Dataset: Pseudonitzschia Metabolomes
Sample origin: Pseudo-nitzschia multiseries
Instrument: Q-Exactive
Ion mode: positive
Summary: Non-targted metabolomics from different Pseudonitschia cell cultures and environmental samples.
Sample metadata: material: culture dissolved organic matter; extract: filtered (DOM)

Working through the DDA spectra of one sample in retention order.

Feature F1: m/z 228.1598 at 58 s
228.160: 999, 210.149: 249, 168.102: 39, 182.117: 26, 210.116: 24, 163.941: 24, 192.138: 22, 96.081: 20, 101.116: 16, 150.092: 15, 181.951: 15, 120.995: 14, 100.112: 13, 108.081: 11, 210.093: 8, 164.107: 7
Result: Composition C12H22NO3+; not identified further. Confidence 0.99.
Peaks: m/z 228.160 C12H22NO3+ precursor; m/z 210.149 C12H20NO2+ (loss of H2O); m/z 192.138 C12H18NO+ (loss of 2 H2O); m/z 182.117 C10H16NO2+ (loss of C2H6O); m/z 168.102 C9H14NO2+ (loss of C3H8O); m/z 150.092 C9H12NO+ (loss of C3H10O2); m/z 108.081 C7H10N+; m/z 100.112 C6H14N+; m/z 96.081 C6H10N+

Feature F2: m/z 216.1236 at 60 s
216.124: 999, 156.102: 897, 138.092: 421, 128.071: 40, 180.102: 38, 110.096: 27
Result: Composition C10H18NO4+; not identified further. Confidence 1.00.
Peaks: m/z 216.124 C10H18NO4+ precursor; m/z 180.102 C10H14NO2+ (loss of 2 H2O); m/z 156.102 C8H14NO2+ (loss of C2H4O2); m/z 138.092 C8H12NO+ (loss of C2H6O3); m/z 128.071 C6H10NO2+ (loss of C4H8O2)

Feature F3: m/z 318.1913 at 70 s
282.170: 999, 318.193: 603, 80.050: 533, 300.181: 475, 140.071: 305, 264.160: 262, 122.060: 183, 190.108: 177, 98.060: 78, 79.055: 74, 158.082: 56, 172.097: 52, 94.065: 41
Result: C15H28NO6+; most likely C15H27NO6 as [M+H]+. No structure assigned. Confidence 0.95.
Peaks: m/z 318.193 C15H28NO6+ precursor; m/z 300.181 C15H26NO5+ (loss of H2O); m/z 282.170 C15H24NO4+ (loss of 2 H2O); m/z 264.160 C15H22NO3+ (loss of 3 H2O); m/z 190.108 C8H16NO4+; m/z 172.097 C8H14NO3+; m/z 158.082 C7H12NO3+; m/z 140.071 C7H10NO2+; m/z 122.060 C7H8NO+; m/z 98.060 C5H8NO+; m/z 94.065 C6H8N+; m/z 80.050 C5H6N+; m/z 79.055 C6H7+

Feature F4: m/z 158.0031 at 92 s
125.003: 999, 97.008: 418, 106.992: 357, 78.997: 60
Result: Unassigned.

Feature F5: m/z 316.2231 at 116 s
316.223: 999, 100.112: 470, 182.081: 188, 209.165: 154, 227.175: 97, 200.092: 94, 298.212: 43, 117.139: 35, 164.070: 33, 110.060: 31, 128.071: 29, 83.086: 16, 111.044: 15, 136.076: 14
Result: Best ion formula, uncertain: C15H30N3O4+. Confidence 0.73.
Peaks: m/z 316.223 C15H30N3O4+ precursor; m/z 298.212 C15H28N3O3+ (loss of H2O); m/z 227.175 C12H23N2O2+ (loss of C3H7NO2); m/z 209.165 C12H21N2O+; m/z 200.092 C9H14NO4+; m/z 164.070 C9H10NO2+; m/z 128.071 C6H10NO2+; m/z 117.139 C6H17N2+; m/z 110.060 C6H8NO+; m/z 100.112 C6H14N+
